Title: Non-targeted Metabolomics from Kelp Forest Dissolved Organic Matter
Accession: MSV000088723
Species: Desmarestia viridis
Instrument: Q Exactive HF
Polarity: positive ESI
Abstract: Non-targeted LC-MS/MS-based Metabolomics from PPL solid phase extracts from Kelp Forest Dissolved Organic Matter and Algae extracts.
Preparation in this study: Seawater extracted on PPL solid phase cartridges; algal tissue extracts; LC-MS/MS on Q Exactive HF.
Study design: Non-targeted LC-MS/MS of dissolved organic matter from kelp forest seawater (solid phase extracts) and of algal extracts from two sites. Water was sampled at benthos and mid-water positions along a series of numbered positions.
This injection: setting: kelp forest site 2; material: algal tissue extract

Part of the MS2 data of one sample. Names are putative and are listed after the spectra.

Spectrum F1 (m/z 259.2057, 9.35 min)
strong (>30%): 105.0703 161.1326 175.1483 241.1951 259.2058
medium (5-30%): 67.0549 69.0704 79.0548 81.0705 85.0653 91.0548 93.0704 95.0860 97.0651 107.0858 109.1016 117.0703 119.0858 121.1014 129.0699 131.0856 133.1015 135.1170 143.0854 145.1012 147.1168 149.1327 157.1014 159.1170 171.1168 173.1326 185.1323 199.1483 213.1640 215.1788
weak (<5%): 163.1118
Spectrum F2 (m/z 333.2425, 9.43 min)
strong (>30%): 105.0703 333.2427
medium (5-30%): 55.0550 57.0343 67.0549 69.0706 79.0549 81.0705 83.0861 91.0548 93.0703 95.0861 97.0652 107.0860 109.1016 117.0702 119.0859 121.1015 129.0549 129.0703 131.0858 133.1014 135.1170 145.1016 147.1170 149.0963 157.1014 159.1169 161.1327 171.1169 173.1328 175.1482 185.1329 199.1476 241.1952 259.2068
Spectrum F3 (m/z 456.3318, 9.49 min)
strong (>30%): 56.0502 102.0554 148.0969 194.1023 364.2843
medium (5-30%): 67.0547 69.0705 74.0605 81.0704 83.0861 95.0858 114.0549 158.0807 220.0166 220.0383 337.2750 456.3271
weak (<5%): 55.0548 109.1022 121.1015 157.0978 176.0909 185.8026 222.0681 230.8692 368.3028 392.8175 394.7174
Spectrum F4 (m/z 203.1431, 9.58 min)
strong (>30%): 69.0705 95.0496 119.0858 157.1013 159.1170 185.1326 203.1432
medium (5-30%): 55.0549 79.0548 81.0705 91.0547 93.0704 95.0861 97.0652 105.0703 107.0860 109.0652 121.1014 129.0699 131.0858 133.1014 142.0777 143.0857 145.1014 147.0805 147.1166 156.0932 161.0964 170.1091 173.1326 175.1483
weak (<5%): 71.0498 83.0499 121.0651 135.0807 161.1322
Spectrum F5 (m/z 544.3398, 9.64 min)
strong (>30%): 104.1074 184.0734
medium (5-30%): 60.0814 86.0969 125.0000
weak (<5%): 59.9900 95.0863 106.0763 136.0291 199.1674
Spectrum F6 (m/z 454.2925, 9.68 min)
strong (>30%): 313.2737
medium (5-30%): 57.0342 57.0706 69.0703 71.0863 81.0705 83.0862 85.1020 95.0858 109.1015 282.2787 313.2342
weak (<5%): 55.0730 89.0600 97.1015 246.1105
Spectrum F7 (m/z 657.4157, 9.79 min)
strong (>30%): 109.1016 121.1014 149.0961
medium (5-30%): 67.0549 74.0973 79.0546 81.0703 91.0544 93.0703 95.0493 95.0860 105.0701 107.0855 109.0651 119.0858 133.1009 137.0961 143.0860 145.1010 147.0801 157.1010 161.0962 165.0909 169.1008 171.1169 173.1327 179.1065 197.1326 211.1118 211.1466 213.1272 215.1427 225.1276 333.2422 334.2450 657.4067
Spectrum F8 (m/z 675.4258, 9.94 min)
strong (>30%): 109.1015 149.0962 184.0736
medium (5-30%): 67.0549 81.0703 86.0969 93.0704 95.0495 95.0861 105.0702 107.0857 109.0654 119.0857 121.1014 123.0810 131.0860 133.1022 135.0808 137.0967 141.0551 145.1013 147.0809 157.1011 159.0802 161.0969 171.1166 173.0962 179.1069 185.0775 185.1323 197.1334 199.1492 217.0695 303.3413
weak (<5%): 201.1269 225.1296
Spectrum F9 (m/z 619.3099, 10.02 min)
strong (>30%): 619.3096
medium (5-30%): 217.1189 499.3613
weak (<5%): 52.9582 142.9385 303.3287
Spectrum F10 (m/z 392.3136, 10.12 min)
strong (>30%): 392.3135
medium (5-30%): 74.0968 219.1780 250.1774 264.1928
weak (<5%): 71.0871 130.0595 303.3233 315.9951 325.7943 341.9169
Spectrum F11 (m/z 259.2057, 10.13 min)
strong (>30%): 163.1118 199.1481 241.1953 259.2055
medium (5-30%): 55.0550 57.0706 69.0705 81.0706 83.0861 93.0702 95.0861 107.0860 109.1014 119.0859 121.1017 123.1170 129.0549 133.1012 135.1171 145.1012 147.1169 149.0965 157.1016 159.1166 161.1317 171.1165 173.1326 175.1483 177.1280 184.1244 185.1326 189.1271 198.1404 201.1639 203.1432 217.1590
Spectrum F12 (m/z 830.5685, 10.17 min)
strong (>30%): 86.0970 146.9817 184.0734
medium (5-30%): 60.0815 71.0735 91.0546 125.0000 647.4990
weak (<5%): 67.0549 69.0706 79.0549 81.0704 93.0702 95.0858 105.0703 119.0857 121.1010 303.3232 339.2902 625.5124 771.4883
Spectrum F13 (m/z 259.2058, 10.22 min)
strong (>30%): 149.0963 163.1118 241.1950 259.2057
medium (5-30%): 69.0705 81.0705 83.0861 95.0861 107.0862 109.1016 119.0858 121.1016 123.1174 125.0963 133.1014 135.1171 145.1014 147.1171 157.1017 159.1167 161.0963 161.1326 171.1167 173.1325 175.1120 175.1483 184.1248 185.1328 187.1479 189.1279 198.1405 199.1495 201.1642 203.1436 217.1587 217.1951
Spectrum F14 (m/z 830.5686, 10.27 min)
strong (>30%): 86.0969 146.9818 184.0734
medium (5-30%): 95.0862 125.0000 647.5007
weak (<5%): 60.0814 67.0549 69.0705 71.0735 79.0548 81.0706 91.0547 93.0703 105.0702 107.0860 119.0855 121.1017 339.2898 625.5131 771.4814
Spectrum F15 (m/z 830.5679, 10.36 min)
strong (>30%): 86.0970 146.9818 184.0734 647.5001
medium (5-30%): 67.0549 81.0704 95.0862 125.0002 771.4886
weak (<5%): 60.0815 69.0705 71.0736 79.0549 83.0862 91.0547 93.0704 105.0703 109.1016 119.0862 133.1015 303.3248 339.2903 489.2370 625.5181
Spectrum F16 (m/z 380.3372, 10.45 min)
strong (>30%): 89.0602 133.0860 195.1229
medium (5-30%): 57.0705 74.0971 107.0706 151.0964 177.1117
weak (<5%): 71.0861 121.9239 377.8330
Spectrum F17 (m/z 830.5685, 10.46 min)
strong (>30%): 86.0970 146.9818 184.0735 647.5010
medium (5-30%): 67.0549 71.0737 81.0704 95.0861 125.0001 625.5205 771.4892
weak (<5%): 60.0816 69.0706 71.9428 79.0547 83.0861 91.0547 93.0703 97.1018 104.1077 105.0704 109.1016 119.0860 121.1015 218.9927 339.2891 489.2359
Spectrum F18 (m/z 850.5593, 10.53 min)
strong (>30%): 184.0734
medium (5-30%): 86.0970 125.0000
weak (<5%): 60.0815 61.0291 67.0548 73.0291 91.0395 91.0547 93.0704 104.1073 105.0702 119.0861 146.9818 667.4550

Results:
F1 (259.2057): Ion formula C18H27O+; adduct and structure open. Class: Fatty Acyls.
Assigned peaks: 67.0549 = C5H7+ | 69.0704 = C5H9+ | 79.0548 = C6H7+ | 81.0705 = C6H9+ | 85.0653 = C5H9O+ | 91.0548 = C7H7+ | 93.0704 = C7H9+ | 95.0860 = C7H11+ | 97.0651 = C6H9O+ | 105.0703 = C8H9+ | 107.0858 = C8H11+ | 109.1016 = C8H13+ | 117.0703 = C9H9+ | 119.0858 = C9H11+ | 121.1014 = C9H13+ | 129.0699 = C10H9+ | 131.0856 = C10H11+ | 133.1015 = C10H13+ | 135.1170 = C10H15+ | 143.0854 = C11H11+ | 145.1012 = C11H13+ | 147.1168 = C11H15+ | 149.1327 = C11H17+ | 157.1014 = C12H13+ | 159.1170 = C12H15+ | 161.1326 = C12H17+ (C6H10O lost) | 163.1118 = C11H15O+ (C7H12 lost) | 171.1168 = C13H15+ (C5H12O lost) | 173.1326 = C13H17+ (C5H10O lost) | 175.1483 = C13H19+ (C5H8O lost) | 185.1323 = C14H17+ (C4H10O lost) | 199.1483 = C15H19+ (C3H8O lost) | 213.1640 = C16H21+ (C2H6O lost) | 241.1951 = C18H25+ (H2O lost) | 259.2058 = C18H27O+ precursor
F2 (333.2425): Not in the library, but it fragments like *OCC1CO1 with * = one 20:4 acyl chain offset by -28.0313 = -C2H4. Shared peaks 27, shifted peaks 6. That gives C21H32O3 ([M+H]+). Most simply C2H4 fewer (chain two carbons shorter), position undetermined. The link is tentative.
Assigned peaks: 55.0550 = C4H7+ | 57.0343 = C3H5O+ | 67.0549 = C5H7+ | 79.0549 = C6H7+ | 81.0705 = C6H9+ | 83.0861 = C6H11+ | 91.0548 = C7H7+ | 93.0703 = C7H9+ | 95.0861 = C7H11+ | 97.0652 = C6H9O+ | 105.0703 = C8H9+ | 107.0860 = C8H11+ | 109.1016 = C8H13+ | 117.0702 = C9H9+ | 119.0859 = C9H11+ | 121.1015 = C9H13+ | 129.0549 = C6H9O3+ | 129.0703 = C10H9+ | 131.0858 = C10H11+ | 133.1014 = C10H13+ | 135.1170 = C10H15+ | 145.1016 = C11H13+ | 147.1170 = C11H15+ | 149.0963 = C10H13O+ | 157.1014 = C12H13+ | 159.1169 = C12H15+ | 161.1327 = C12H17+ | 171.1169 = C13H15+ | 175.1482 = C13H19+ | 185.1329 = C14H17+ | 241.1952 = C18H25+ (C3H8O3 lost) | 333.2427 = C21H33O3+ precursor
F3 (456.3318): C25H46NO6+; most likely C25H45NO6 as [M+H]+. No structure assigned. (p = 0.93).
Assigned peaks: 55.0548 = C4H7+ | 56.0502 = C3H6N+ | 67.0547 = C5H7+ | 69.0705 = C5H9+ | 74.0605 = C3H8NO+ | 81.0704 = C6H9+ | 83.0861 = C6H11+ | 95.0858 = C7H11+ | 102.0554 = C4H8NO2+ | 109.1022 = C8H13+ | 114.0549 = C5H8NO2+ | 121.1015 = C9H13+ | 148.0969 = C6H14NO3+ | 194.1023 = C7H16NO5+ | 337.2750 = C21H37O3+
F4 (203.1431): Ion formula C14H19O+; adduct and structure open. (p = 1.00).
Assigned peaks: 55.0549 = C4H7+ | 69.0705 = C5H9+ | 71.0498 = C4H7O+ | 79.0548 = C6H7+ | 81.0705 = C6H9+ | 83.0499 = C5H7O+ | 91.0547 = C7H7+ | 93.0704 = C7H9+ | 95.0496 = C6H7O+ | 95.0861 = C7H11+ | 97.0652 = C6H9O+ | 105.0703 = C8H9+ (C6H10O lost) | 107.0860 = C8H11+ (C6H8O lost) | 109.0652 = C7H9O+ (C7H10 lost) | 119.0858 = C9H11+ (C5H8O lost) | 121.0651 = C8H9O+ (C6H10 lost) | 121.1014 = C9H13+ (C5H6O lost) | 129.0699 = C10H9+ (C4H10O lost) | 131.0858 = C10H11+ (C4H8O lost) | 133.1014 = C10H13+ (C4H6O lost) | 135.0807 = C9H11O+ (C5H8 lost) | 142.0777 = C11H10+• | 143.0857 = C11H11+ (C3H8O lost) | 145.1014 = C11H13+ (C3H6O lost) | 147.0805 = C10H11O+ (C4H8 lost) | 147.1166 = C11H15+ (C3H4O lost) | 156.0932 = C12H12+• | 157.1013 = C12H13+ (C2H6O lost) | 159.1170 = C12H15+ (C2H4O lost) | 161.0964 = C11H13O+ (C3H6 lost) | 161.1322 = C12H17+ (C2H2O lost) | 170.1091 = C13H14+• | 173.1326 = C13H17+ (CH2O lost) | 175.1483 = C13H19+ (CO lost) | 185.1326 = C14H17+ (H2O lost) | 203.1432 = C14H19O+ precursor
F5 (544.3398): [M+H]+ of LPC 20:4, C28H50NO7P (rule-based lipid annotation). Double-bond position and branching are not determined.
Assigned peaks: 60.0814 = C3H10N+ | 86.0969 = C5H12N+ | 104.1074 = C5H14NO+ | 125.0000 = C2H6O4P+ | 184.0734 = C5H15NO4P+
F6 (454.2925): LPE 16:0, C21H44NO7P, [M+H]+; lysophosphatidylethanolamine by its class-specific fragments. The spectrum gives chain length, not branching or attachment site.
Assigned peaks: 57.0342 = C3H5O+ | 57.0706 = C4H9+ | 69.0703 = C5H9+ | 71.0863 = C5H11+ | 81.0705 = C6H9+ | 83.0862 = C6H11+ | 85.1020 = C6H13+ | 95.0858 = C7H11+ | 97.1015 = C7H13+ | 109.1015 = C8H13+
F7 (657.4157): Ion formula C42H57O6+; adduct and structure open. (p = 0.99).
Assigned peaks: 67.0549 = C5H7+ | 79.0546 = C6H7+ | 81.0703 = C6H9+ | 91.0544 = C7H7+ | 93.0703 = C7H9+ | 95.0493 = C6H7O+ | 95.0860 = C7H11+ | 105.0701 = C8H9+ | 107.0855 = C8H11+ | 109.0651 = C7H9O+ | 109.1016 = C8H13+ | 119.0858 = C9H11+ | 121.1014 = C9H13+ | 133.1009 = C10H13+ | 137.0961 = C9H13O+ | 143.0860 = C11H11+ | 145.1010 = C11H13+ | 147.0801 = C10H11O+ | 149.0961 = C10H13O+ | 157.1010 = C12H13+ | 161.0962 = C11H13O+ | 165.0909 = C10H13O2+ | 169.1008 = C13H13+ | 171.1169 = C13H15+ | 173.1327 = C13H17+ | 179.1065 = C11H15O2+ | 197.1326 = C15H17+ | 211.1118 = C15H15O+ | 213.1272 = C15H17O+ | 225.1276 = C16H17O+
Possible structures (probability): CC(=O)OC1CC(C)(C)C(=C=CC(=CC=CC(C)=CC=CC=C(C)C=CC=C(C)C(=O)CC23OC2(C)CC(O)CC3(C)C)CO)C(C)(O)C1 as [M+H-H2O]+ 23% | CC(=O)OC1CC(C)(C)C(=C=CC(C)=CC=CC(C)=CC=CC=C(C)C=CC=C(C#CC23OC2(C)CC(O)CC3(C)C)CO)C(C)(O)C1 as [M+H]+ 4% | none of these 73%
F8 (675.4258): C42H59O7+ fits the precursor and fragments; [M+H]+ of C42H58O7. Structure not assigned.
Assigned peaks: 67.0549 = C5H7+ | 81.0703 = C6H9+ | 93.0704 = C7H9+ | 95.0495 = C6H7O+ | 95.0861 = C7H11+ | 105.0702 = C8H9+ | 107.0857 = C8H11+ | 109.0654 = C7H9O+ | 109.1015 = C8H13+ | 119.0857 = C9H11+ | 121.1014 = C9H13+ | 123.0810 = C8H11O+ | 131.0860 = C10H11+ | 133.1022 = C10H13+ | 135.0808 = C9H11O+ | 137.0967 = C9H13O+ | 141.0551 = C7H9O3+ | 145.1013 = C11H13+ | 147.0809 = C10H11O+ | 149.0962 = C10H13O+ | 157.1011 = C12H13+ | 159.0802 = C11H11O+ | 161.0969 = C11H13O+ | 171.1166 = C13H15+ | 173.0962 = C12H13O+ | 179.1069 = C11H15O2+ | 184.0736 = C9H12O4+• | 185.1323 = C14H17+ | 197.1334 = C15H17+ | 199.1492 = C15H19+
F9 (619.3099): No annotation.
F10 (392.3136): No confident match or formula.
F11 (259.2057): Ion formula C18H27O+; adduct and structure open.
Assigned peaks: 55.0550 = C4H7+ | 57.0706 = C4H9+ | 69.0705 = C5H9+ | 81.0706 = C6H9+ | 83.0861 = C6H11+ | 93.0702 = C7H9+ | 95.0861 = C7H11+ | 107.0860 = C8H11+ | 109.1014 = C8H13+ | 119.0859 = C9H11+ | 121.1017 = C9H13+ | 123.1170 = C9H15+ | 133.1012 = C10H13+ | 135.1171 = C10H15+ | 145.1012 = C11H13+ | 147.1169 = C11H15+ | 149.0965 = C10H13O+ | 157.1016 = C12H13+ | 159.1166 = C12H15+ | 163.1118 = C11H15O+ (C7H12 lost) | 171.1165 = C13H15+ (C5H12O lost) | 173.1326 = C13H17+ (C5H10O lost) | 175.1483 = C13H19+ (C5H8O lost) | 177.1280 = C12H17O+ (C6H10 lost) | 184.1244 = C14H16+• | 185.1326 = C14H17+ (C4H10O lost) | 189.1271 = C13H17O+ (C5H10 lost) | 198.1404 = C15H18+• | 199.1481 = C15H19+ (C3H8O lost) | 201.1639 = C15H21+ (C3H6O lost) | 203.1432 = C14H19O+ (C4H8 lost) | 217.1590 = C15H21O+ (C3H6 lost) | 241.1953 = C18H25+ (H2O lost) | 259.2055 = C18H27O+ precursor
F12 (830.5685): Ion formula C46H82NNaO8P+; adduct and structure open.
Assigned peaks: 60.0815 = C3H10N+ | 67.0549 = C5H7+ | 69.0706 = C5H9+ | 81.0704 = C6H9+ | 86.0970 = C5H12N+ | 91.0546 = C7H7+ | 146.9817 = C2H5NaO4P+
F13 (259.2058): Ion formula C18H27O+; adduct and structure open.
Assigned peaks: 69.0705 = C5H9+ | 81.0705 = C6H9+ | 83.0861 = C6H11+ | 95.0861 = C7H11+ | 107.0862 = C8H11+ | 109.1016 = C8H13+ | 119.0858 = C9H11+ | 121.1016 = C9H13+ | 123.1174 = C9H15+ | 125.0963 = C8H13O+ | 133.1014 = C10H13+ | 135.1171 = C10H15+ | 145.1014 = C11H13+ | 147.1171 = C11H15+ | 149.0963 = C10H13O+ | 157.1017 = C12H13+ | 159.1167 = C12H15+ | 161.0963 = C11H13O+ (C7H14 lost) | 161.1326 = C12H17+ (C6H10O lost) | 163.1118 = C11H15O+ (C7H12 lost) | 171.1167 = C13H15+ (C5H12O lost) | 173.1325 = C13H17+ (C5H10O lost) | 175.1120 = C12H15O+ (C6H12 lost) | 175.1483 = C13H19+ (C5H8O lost) | 184.1248 = C14H16+• | 185.1328 = C14H17+ (C4H10O lost) | 187.1479 = C14H19+ (C4H8O lost) | 189.1279 = C13H17O+ (C5H10 lost) | 198.1405 = C15H18+• | 199.1495 = C15H19+ (C3H8O lost) | 201.1642 = C15H21+ (C3H6O lost) | 203.1436 = C14H19O+ (C4H8 lost) | 217.1587 = C15H21O+ (C3H6 lost) | 217.1951 = C16H25+ (C2H2O lost) | 241.1950 = C18H25+ (H2O lost) | 259.2057 = C18H27O+ precursor
F14 (830.5686): Ion formula C46H82NNaO8P+; adduct and structure open. Class: Glycerophospholipids. (p = 0.92).
Assigned peaks: 60.0814 = C3H10N+ | 67.0549 = C5H7+ | 81.0706 = C6H9+ | 86.0969 = C5H12N+ | 91.0547 = C7H7+ | 95.0862 = C7H11+ | 146.9818 = C2H5NaO4P+ | 647.5007 = C34H73NaO7P+
F15 (830.5679): Ion formula C46H82NNaO8P+; adduct and structure open. Class: Glycerophospholipids.
Assigned peaks: 67.0549 = C5H7+ | 69.0705 = C5H9+ | 81.0704 = C6H9+ | 86.0970 = C5H12N+ | 91.0547 = C7H7+ | 95.0862 = C7H11+ | 146.9818 = C2H5NaO4P+ | 339.2903 = C21H39O3+ | 647.5001 = C34H73NaO7P+
F16 (380.3372): Ion formula C20H46NO5+; adduct and structure open. Class: Organooxygen compounds.
Assigned peaks: 57.0705 = C4H9+ | 71.0861 = C5H11+ | 107.0706 = C4H11O3+ | 151.0964 = C6H15O4+ | 195.1229 = C8H19O5+
F17 (830.5685): Ion formula C46H82NNaO8P+; adduct and structure open. Class: Glycerophospholipids.
Assigned peaks: 67.0549 = C5H7+ | 69.0706 = C5H9+ | 81.0704 = C6H9+ | 86.0970 = C5H12N+ | 91.0547 = C7H7+ | 93.0703 = C7H9+ | 95.0861 = C7H11+ | 146.9818 = C2H5NaO4P+ | 339.2891 = C19H40NaO3+ | 647.5010 = C34H73NaO7P+
F18 (850.5593): No confident match or formula.
